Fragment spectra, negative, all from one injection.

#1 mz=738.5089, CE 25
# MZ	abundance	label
197.226	10
255.232	37	C16H31O2-
255.770	11
279.232	18	C18H31O2-
303.233	100	C20H31O2-
615.530	11
738.507	31	C41H73NO8P- (precursor)
Interpretation: Ion C41H73NO8P-, likely [M-H]- of C41H74NO8P; structure open. Likely class: Glycerophospholipids. Confidence 0.95. Observed at 15.4 min.

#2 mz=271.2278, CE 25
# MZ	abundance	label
209.191	3	C14H25O- (C2H6O2 lost)
225.222	6	C15H29O- (CH2O2 lost)
241.974	2
253.181	3
271.228	100	C16H31O3- (precursor)
Interpretation: The ion is C16H31O3-. Likely class: Fatty Acyls. Confidence 1.00. Observed at 15.8 min.

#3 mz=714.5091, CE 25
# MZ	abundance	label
110.936	13
151.906	11
255.233	37	C16H31O2-
279.234	100	C18H31O2-
280.238	15
301.213	10
714.508	22	C39H73NO8P- (precursor)
Interpretation: Ion C39H73NO8P-, likely [M-H]- of C39H74NO8P; structure open. Likely class: Glycerophospholipids. Confidence 0.97. Observed at 16.0 min.

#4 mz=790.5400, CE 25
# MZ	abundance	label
110.943	7
113.096	7	C7H13O-
144.889	7
255.234	7
283.240	23
283.266	34
301.221	10
327.232	100	C22H31O2-
480.309	17	C23H47NO7P-
790.539	47	C45H77NO8P- (precursor)
Interpretation: Ion C45H77NO8P-, likely [M-H]- of C45H78NO8P; structure open. Likely class: Glycerophospholipids. Confidence 0.94. Observed at 16.0 min.

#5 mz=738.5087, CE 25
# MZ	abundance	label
255.233	44	C16H31O2-
259.243	8	C19H31-
279.233	32	C18H31O2-
281.247	7	C18H33O2-
301.229	14
303.233	100	C20H31O2-
307.265	6	C20H35O2-
415.225	5	C21H36O6P-
452.280	10
738.510	35	C41H73NO8P- (precursor)
Interpretation: Lipid: PE 36:4 (C41H74NO8P, [M-H]-). Observed at 16.7 min.

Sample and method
Organism or sample type: Mus musculus
Instrument: Thermo Q Exactive Plus Orbitrap
Treatment: 24 h fasting, no NAC
Material: liver
Method: negative mode, reversed phase C18
Genotype: wild type
This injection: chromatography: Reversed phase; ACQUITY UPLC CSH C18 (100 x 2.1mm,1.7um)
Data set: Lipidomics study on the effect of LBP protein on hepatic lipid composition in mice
